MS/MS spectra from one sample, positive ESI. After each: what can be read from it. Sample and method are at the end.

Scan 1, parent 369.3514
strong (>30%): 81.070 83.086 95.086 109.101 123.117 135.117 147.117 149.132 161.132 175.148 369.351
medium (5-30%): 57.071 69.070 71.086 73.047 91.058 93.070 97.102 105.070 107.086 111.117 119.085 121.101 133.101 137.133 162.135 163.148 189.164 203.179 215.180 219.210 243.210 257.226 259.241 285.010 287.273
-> Composition C27H45+; not identified further. Class: Steroids and steroid derivatives. RT = 1250 s.
Peak formulas, by exact mass: 369.351 = C27H45+ (precursor); 287.273 = C21H35+ (loss of C6H10); 257.226 = C19H29+; 243.210 = C18H27+; 219.210 = C16H27+; 215.180 = C16H23+; 203.179 = C15H23+; 189.164 = C14H21+; 175.148 = C13H19+; 163.148 = C12H19+; 161.132 = C12H17+; 149.132 = C11H17+; 147.117 = C11H15+; 137.133 = C10H17+; 135.117 = C10H15+; 133.101 = C10H13+; 123.117 = C9H15+; 121.101 = C9H13+; 119.085 = C9H11+; 111.117 = C8H15+; 109.101 = C8H13+; 107.086 = C8H11+; 105.070 = C8H9+; 97.102 = C7H13+; 95.086 = C7H11+; 93.070 = C7H9+; 83.086 = C6H11+; 81.070 = C6H9+; 71.086 = C5H11+; 69.070 = C5H9+; 57.071 = C4H9+

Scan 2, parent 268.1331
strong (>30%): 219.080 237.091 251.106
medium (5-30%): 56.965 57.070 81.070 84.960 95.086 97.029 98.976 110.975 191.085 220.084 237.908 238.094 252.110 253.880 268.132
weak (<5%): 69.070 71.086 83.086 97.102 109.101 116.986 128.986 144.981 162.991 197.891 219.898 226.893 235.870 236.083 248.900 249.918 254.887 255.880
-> Composition C17H18NO2+; not identified further. RT = 1251 s.
Peak formulas, by exact mass: 268.132 = C17H18NO2+ (precursor); 251.106 = C17H15O2+ (loss of NH3); 237.091 = C16H13O2+ (loss of CH5N); 219.080 = C16H11O+ (loss of CH7NO); 191.085 = C15H11+ (loss of C2H7NO2); 97.029 = C5H5O2+; 95.086 = C7H11+; 81.070 = C6H9+; 57.070 = C4H9+

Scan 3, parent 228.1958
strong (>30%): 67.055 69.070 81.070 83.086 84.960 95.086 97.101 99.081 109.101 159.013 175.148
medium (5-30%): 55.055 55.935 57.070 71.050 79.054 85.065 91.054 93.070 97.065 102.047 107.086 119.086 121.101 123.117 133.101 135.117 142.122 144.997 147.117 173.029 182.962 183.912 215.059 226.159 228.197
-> Composition C13H26NO2+; not identified further. RT = 1251 s.
Peak formulas, by exact mass: 228.197 = C13H26NO2+ (precursor); 175.148 = C13H19+ (loss of 2 H2O + NH3); 147.117 = C11H15+ (loss of C2H11NO2); 135.117 = C10H15+ (loss of C3H11NO2); 133.101 = C10H13+ (loss of C3H13NO2); 123.117 = C9H15+; 121.101 = C9H13+; 119.086 = C9H11+; 109.101 = C8H13+; 107.086 = C8H11+; 99.081 = C6H11O+; 97.101 = C7H13+; 97.065 = C6H9O+; 95.086 = C7H11+; 93.070 = C7H9+; 91.054 = C7H7+; 85.065 = C5H9O+; 83.086 = C6H11+; 81.070 = C6H9+; 79.054 = C6H7+; 71.050 = C4H7O+; 69.070 = C5H9+; 67.055 = C5H7+; 57.070 = C4H9+; 55.055 = C4H7+

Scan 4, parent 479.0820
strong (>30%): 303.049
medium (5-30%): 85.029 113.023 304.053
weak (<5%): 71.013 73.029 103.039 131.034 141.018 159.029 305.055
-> C21H18O13, seen as [M+H]+. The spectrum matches Quercetin-3-O-glucuronide, O=C(O)C1OC(Oc2c(-c3ccc(O)c(O)c3)oc3cc(O)cc(O)c3c2=O)C(O)C(O)C1O (MSI level 2). Stereochemistry is not determined. RT = 1252 s.
Peak formulas, by exact mass: 303.049 = C15H11O7+; 159.029 = C6H7O5+; 141.018 = C6H5O4+; 131.034 = C5H7O4+; 113.023 = C5H5O3+; 103.039 = C4H7O3+; 85.029 = C4H5O2+; 73.029 = C3H5O2+; 71.013 = C3H3O2+

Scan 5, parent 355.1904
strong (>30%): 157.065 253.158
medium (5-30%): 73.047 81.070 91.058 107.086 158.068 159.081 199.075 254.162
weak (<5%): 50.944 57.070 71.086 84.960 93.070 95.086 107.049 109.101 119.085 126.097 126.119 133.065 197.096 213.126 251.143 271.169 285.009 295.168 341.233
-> Ion C22H27O4+, likely [M+H]+ of C22H26O4; structure open. RT = 1255 s.
Chance of each structure for C22H26O4 [M+H]+: CC(=O)Oc1ccc2c(c1)CCC1C2=CCC2(C)C(OC(C)=O)CCC12 37%; other 63%
Peak formulas, by exact mass: 253.158 = C18H21O+; 199.075 = C13H11O2+; 159.081 = C11H11O+; 157.065 = C11H9O+; 133.065 = C9H9O+; 107.086 = C8H11+; 93.070 = C7H9+; 81.070 = C6H9+; 57.070 = C4H9+

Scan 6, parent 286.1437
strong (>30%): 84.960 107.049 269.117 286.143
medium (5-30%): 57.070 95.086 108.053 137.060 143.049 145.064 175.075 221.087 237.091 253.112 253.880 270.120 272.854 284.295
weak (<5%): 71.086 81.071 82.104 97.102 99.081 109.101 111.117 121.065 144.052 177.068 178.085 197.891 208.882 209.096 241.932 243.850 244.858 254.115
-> Composition C17H20NO3+; not identified further. RT = 1255 s.
Peak formulas, by exact mass: 286.143 = C17H20NO3+ (precursor); 269.117 = C17H17O3+ (loss of NH3); 237.091 = C16H13O2+ (loss of CH7NO); 209.096 = C15H13O+ (loss of C2H7NO2); 175.075 = C11H11O2+; 145.064 = C10H9O+; 143.049 = C10H7O+; 137.060 = C8H9O2+; 107.049 = C7H7O+; 95.086 = C7H11+; 81.071 = C6H9+; 71.086 = C5H11+; 57.070 = C4H9+

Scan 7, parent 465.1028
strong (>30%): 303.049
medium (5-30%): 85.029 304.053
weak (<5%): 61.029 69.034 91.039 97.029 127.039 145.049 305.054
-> Hyperoside, C21H20O12, [M+H]+, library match (level 2). SMILES O=c1c(OC2OC(CO)C(O)C(O)C2O)c(-c2ccc(O)c(O)c2)oc2cc(O)cc(O)c12 Could also be Isoquercitroside (O=c1c(OC2OC(C(O)CO)C(O)C2O)c(-c2ccc(O)c(O)c2)oc2cc(O)cc(O)c12). RT = 1258 s.
Peak formulas, by exact mass: 303.049 = C15H11O7+; 97.029 = C5H5O2+; 91.039 = C3H7O3+; 85.029 = C4H5O2+

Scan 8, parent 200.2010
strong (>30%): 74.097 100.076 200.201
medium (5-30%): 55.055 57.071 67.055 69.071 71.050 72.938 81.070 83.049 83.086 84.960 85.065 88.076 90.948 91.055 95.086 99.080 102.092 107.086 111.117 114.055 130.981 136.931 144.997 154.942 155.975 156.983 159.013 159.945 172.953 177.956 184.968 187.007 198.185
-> Composition C12H26NO+; not identified further. RT = 1258 s.
Peak formulas, by exact mass: 200.201 = C12H26NO+ (precursor); 111.117 = C8H15+ (loss of C4H11NO); 107.086 = C8H11+ (loss of C4H15NO); 99.080 = C6H11O+; 95.086 = C7H11+; 85.065 = C5H9O+; 83.086 = C6H11+; 83.049 = C5H7O+; 81.070 = C6H9+; 71.050 = C4H7O+; 69.071 = C5H9+; 67.055 = C5H7+; 57.071 = C4H9+; 55.055 = C4H7+

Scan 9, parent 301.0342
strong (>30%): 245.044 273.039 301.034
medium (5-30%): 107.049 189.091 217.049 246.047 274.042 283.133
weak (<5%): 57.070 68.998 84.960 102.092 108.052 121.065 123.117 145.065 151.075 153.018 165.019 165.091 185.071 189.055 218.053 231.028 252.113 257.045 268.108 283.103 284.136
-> Composition C15H9O7+; not identified further. RT = 1258 s.
Chance of each structure for C15H8O7 [M+H]+: O=C1C=CC(c2oc3cc(O)cc(O)c3c(=O)c2O)=CC1=O 14%; Demethylwedelolactone, O=c1oc2cc(O)cc(O)c2c2oc3cc(O)c(O)cc3c12 4%; other 82%
Peak formulas, by exact mass: 301.034 = C15H9O7+ (precursor); 273.039 = C14H9O6+ (loss of CO); 245.044 = C13H9O5+ (loss of C2O2); 217.049 = C12H9O4+ (loss of C3O3)

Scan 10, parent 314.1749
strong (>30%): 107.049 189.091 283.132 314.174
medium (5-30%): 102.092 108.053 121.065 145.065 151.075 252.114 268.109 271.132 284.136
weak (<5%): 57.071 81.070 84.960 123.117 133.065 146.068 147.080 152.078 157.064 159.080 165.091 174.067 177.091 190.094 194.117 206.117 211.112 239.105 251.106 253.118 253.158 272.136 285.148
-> Tentative: Armepavine (C19H23NO3, [M+H]+), COc1cc2c(cc1OC)C(Cc1ccc(O)cc1)N(C)CC2, or a close isomer. RT = 1259 s.
Peak formulas, by exact mass: 314.174 = C19H24NO3+ (precursor); 283.132 = C18H19O3+ (loss of CH5N); 271.132 = C17H19O3+ (loss of C2H5N); 206.117 = C12H16NO2+; 189.091 = C12H13O2+; 177.091 = C11H13O2+; 151.075 = C9H11O2+; 145.065 = C10H9O+; 121.065 = C8H9O+; 107.049 = C7H7O+

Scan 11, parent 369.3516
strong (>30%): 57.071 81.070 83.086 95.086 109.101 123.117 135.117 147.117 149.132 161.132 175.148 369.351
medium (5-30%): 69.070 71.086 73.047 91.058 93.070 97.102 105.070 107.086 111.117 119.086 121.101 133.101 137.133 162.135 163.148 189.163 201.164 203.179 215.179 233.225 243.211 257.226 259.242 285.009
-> Composition C27H45+; not identified further. RT = 1260 s.
Peak formulas, by exact mass: 369.351 = C27H45+ (precursor); 259.242 = C19H31+; 257.226 = C19H29+; 243.211 = C18H27+; 215.179 = C16H23+; 203.179 = C15H23+; 201.164 = C15H21+; 189.163 = C14H21+; 175.148 = C13H19+; 163.148 = C12H19+; 161.132 = C12H17+; 149.132 = C11H17+; 147.117 = C11H15+; 137.133 = C10H17+; 135.117 = C10H15+; 133.101 = C10H13+; 123.117 = C9H15+; 121.101 = C9H13+; 119.086 = C9H11+; 111.117 = C8H15+; 109.101 = C8H13+; 107.086 = C8H11+; 105.070 = C8H9+; 97.102 = C7H13+; 95.086 = C7H11+; 93.070 = C7H9+; 83.086 = C6H11+; 81.070 = C6H9+; 71.086 = C5H11+; 69.070 = C5H9+; 57.071 = C4H9+

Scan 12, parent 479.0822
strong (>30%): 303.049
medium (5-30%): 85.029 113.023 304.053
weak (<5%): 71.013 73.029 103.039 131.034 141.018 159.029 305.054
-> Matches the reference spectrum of Quercetin-3-O-glucuronide. Formula C21H18O13, ion [M+H]+, structure O=C(O)C1OC(Oc2c(-c3ccc(O)c(O)c3)oc3cc(O)cc(O)c3c2=O)C(O)C(O)C1O. Regioisomers cannot be ruled out by MS2. RT = 1262 s.
Peak formulas, by exact mass: 303.049 = C15H11O7+; 159.029 = C6H7O5+; 141.018 = C6H5O4+; 131.034 = C5H7O4+; 113.023 = C5H5O3+; 103.039 = C4H7O3+; 85.029 = C4H5O2+; 73.029 = C3H5O2+; 71.013 = C3H3O2+

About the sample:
Organism or sample type: Nelumbo nucifera
Instrument: Q Exactive
Study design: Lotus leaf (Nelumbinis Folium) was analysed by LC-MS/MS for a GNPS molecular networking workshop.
Material: leaf
Method: Q Exactive
Data set: Workshop molecular network
